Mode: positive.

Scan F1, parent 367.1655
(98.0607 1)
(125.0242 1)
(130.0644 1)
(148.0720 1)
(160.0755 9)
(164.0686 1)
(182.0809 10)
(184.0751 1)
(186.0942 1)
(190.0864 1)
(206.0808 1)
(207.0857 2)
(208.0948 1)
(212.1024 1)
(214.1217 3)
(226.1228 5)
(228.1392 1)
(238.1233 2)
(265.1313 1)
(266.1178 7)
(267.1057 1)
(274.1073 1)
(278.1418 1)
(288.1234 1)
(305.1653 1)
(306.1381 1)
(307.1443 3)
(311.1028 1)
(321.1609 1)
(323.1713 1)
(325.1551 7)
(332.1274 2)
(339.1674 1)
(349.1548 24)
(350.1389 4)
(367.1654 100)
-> C21H23N2O4+; most likely C21H22N2O4 as [M+H]+. No structure assigned. (p = 0.91). Retention 572 s.
Peaks: 367.1654 = precursor; 350.1389 = C21H20NO4+ (NH3 lost); 349.1548 = C21H21N2O3+ (H2O lost); 332.1274 = C21H18NO3+ (H2O + NH3 lost); 325.1551 = C19H21N2O3+ (C2H2O lost); 307.1443 = C19H19N2O2+ (C2H4O2 lost); 288.1234 = C16H18NO4+ (C5H5N lost); 266.1178 = C17H16NO2+; 226.1228 = C15H16NO+; 214.1217 = C14H16NO+; 206.0808 = C11H12NO3+; 184.0751 = C12H10NO+; 182.0809 = C9H12NO3+; 160.0755 = C10H10NO+
Possible structures for C21H22N2O4 [M+H]+ (probability): Speradine a, CC(=O)C1=C(O)C2C3C4C(=O)N(C)c5cccc(c54)CC3C(C)(C)N2C1=O 0.23; not listed 0.77

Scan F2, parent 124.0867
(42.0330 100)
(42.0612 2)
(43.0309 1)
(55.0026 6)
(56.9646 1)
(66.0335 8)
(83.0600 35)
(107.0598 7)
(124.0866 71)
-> Composition C6H10N3+; not identified further. (p = 0.98). Retention 573 s.
Peaks: 124.0866 = precursor; 107.0598 = C6H7N2+ (NH3 lost); 83.0600 = C4H7N2+ (C2H3N lost); 66.0335 = C4H4N+ (C2H6N2 lost); 42.0330 = C2H4N+ (C4H6N2 lost)

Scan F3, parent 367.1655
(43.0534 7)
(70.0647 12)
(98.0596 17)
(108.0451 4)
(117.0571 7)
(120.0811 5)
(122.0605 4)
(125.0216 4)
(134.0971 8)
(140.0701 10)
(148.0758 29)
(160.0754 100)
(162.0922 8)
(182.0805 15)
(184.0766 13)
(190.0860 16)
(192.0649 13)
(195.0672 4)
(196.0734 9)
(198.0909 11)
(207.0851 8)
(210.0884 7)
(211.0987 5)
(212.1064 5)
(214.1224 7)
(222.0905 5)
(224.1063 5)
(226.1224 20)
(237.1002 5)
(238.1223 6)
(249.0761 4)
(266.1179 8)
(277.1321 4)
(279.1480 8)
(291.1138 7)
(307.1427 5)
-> C21H23N2O4+; most likely C21H22N2O4 as [M+H]+. No structure assigned. (p = 0.91). Retention 575 s.
Peaks: 307.1427 = C19H19N2O2+ (C2H4O2 lost); 279.1480 = C18H19N2O+ (C3H4O3 lost); 277.1321 = C18H17N2O+ (C3H6O3 lost); 266.1179 = C17H16NO2+; 238.1223 = C16H16NO+; 226.1224 = C15H16NO+; 224.1063 = C15H14NO+; 222.0905 = C15H12NO+; 214.1224 = C14H16NO+; 212.1064 = C14H14NO+; 198.0909 = C13H12NO+; 192.0649 = C10H10NO3+; 190.0860 = C11H12NO2+; 182.0805 = C9H12NO3+; 160.0754 = C10H10NO+; 148.0758 = C9H10NO+; 140.0701 = C7H10NO2+; 134.0971 = C9H12N+; 120.0811 = C8H10N+; 98.0596 = C5H8NO+; 70.0647 = C4H8N+; 43.0534 = C3H7+
Possible structures for C21H22N2O4 [M+H]+ (probability): Speradine a, CC(=O)C1=C(O)C2C3C4C(=O)N(C)c5cccc(c54)CC3C(C)(C)N2C1=O 0.42; not listed 0.58

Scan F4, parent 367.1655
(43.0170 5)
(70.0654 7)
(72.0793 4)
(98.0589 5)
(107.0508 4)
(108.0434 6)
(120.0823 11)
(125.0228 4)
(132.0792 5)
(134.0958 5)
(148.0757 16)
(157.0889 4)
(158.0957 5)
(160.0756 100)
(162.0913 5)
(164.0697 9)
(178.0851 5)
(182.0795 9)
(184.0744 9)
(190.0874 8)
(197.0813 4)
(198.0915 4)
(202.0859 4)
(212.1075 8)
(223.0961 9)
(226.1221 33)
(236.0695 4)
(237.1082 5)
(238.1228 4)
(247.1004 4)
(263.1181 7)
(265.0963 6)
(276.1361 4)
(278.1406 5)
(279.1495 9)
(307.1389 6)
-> C21H23N2O4+; most likely C21H22N2O4 as [M+H]+. No structure assigned. (p = 0.91). Retention 576 s.
Peaks: 279.1495 = C18H19N2O+ (C3H4O3 lost); 265.0963 = C16H13N2O2+; 263.1181 = C17H15N2O+; 238.1228 = C16H16NO+; 226.1221 = C15H16NO+; 223.0961 = C12H15O4+; 212.1075 = C14H14NO+; 202.0859 = C12H12NO2+; 197.0813 = C10H13O4+; 184.0744 = C12H10NO+; 178.0851 = C10H12NO2+; 164.0697 = C9H10NO2+; 162.0913 = C10H12NO+; 160.0756 = C10H10NO+; 158.0957 = C11H12N+; 148.0757 = C9H10NO+; 134.0958 = C9H12N+; 125.0228 = C6H5O3+; 108.0434 = C6H6NO+; 98.0589 = C5H8NO+; 70.0654 = C4H8N+; 43.0170 = C2H3O+

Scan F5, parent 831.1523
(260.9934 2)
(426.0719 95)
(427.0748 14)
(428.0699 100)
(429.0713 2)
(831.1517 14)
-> Unknown. Retention 577 s.

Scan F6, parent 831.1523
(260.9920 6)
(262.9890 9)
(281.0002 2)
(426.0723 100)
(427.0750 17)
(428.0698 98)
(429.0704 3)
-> Unassigned. Retention 577 s.

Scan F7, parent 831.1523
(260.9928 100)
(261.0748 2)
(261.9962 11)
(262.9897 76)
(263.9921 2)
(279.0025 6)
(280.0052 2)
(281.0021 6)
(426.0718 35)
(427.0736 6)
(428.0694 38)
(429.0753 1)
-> No confident match or formula. Retention 577 s.

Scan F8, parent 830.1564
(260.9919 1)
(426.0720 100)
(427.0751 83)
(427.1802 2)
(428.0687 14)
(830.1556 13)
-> No annotation. Retention 577 s.

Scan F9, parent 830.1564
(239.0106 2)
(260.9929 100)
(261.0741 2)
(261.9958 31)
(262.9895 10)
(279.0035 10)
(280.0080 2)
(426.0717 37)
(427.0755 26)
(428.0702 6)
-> Unknown. Retention 577 s.

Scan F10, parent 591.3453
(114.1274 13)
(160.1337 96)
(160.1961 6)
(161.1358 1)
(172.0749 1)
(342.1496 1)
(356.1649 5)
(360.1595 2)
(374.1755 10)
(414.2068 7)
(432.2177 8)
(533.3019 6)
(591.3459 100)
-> Unknown. Retention 579 s.

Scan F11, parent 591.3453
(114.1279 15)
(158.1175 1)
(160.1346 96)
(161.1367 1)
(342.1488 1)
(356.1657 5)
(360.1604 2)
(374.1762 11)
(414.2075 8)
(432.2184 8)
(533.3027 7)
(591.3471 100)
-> No annotation. Retention 580 s.

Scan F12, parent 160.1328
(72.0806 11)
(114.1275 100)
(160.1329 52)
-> Composition C8H18NO2+; not identified further. Likely class: Carboxylic acids and derivatives. (p = 1.00). Retention 581 s.
Peaks: 160.1329 = precursor; 114.1275 = C7H16N+ (CH2O2 lost); 72.0806 = C4H10N+ (C4H8O2 lost)

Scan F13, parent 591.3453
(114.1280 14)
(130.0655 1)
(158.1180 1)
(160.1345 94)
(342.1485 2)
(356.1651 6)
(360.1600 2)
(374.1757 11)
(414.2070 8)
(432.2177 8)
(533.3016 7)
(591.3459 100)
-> Unknown. Retention 582 s.

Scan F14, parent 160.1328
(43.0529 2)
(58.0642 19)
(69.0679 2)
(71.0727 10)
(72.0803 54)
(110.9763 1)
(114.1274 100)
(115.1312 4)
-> Composition C8H18NO2+; not identified further. Likely class: Carboxylic acids and derivatives. (p = 1.00). Retention 585 s.
Peaks: 114.1274 = C7H16N+ (CH2O2 lost); 72.0803 = C4H10N+ (C4H8O2 lost); 58.0642 = C3H8N+

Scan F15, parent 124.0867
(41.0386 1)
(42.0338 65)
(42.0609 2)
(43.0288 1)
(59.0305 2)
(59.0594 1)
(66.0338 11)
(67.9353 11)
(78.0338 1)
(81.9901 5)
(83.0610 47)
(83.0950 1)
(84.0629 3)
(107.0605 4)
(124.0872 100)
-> Composition C6H10N3+; not identified further. (p = 1.00). Retention 586 s.
Peaks: 124.0872 = precursor; 107.0605 = C6H7N2+ (NH3 lost); 83.0610 = C4H7N2+ (C2H3N lost); 66.0338 = C4H4N+ (C2H6N2 lost); 42.0338 = C2H4N+ (C4H6N2 lost)

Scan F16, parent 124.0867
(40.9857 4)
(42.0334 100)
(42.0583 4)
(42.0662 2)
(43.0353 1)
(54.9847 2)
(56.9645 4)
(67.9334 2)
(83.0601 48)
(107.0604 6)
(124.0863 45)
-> Composition C6H10N3+; not identified further. (p = 1.00). Retention 587 s.
Peaks: 124.0863 = precursor; 107.0604 = C6H7N2+ (NH3 lost); 83.0601 = C4H7N2+ (C2H3N lost); 42.0334 = C2H4N+ (C4H6N2 lost)

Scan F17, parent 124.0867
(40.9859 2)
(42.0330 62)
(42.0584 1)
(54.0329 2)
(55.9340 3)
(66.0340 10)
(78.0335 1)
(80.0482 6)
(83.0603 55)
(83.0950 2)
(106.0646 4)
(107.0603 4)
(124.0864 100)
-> Composition C6H10N3+; not identified further. (p = 1.00). Retention 588 s.
Peaks: 124.0864 = precursor; 107.0603 = C6H7N2+ (NH3 lost); 83.0603 = C4H7N2+ (C2H3N lost); 66.0340 = C4H4N+ (C2H6N2 lost); 54.0329 = C3H4N+ (C3H6N2 lost); 42.0330 = C2H4N+ (C4H6N2 lost)

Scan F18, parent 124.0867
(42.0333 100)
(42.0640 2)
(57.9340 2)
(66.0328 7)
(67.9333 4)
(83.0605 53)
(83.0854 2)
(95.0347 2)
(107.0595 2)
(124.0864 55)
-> Composition C6H10N3+; not identified further. (p = 1.00). Retention 594 s.
Peaks: 124.0864 = precursor; 83.0605 = C4H7N2+ (C2H3N lost); 66.0328 = C4H4N+ (C2H6N2 lost); 42.0333 = C2H4N+ (C4H6N2 lost)

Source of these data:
Organism or sample type: Aspergillus section Flavi
Mass spectrometer: Agilent Quadrupole Time-of-Flight LC/MS
Material: agar culture plugs
Medium: Czapek yeast agar (CYA)
Extract: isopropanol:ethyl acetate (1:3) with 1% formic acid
Time: 7 days
Project: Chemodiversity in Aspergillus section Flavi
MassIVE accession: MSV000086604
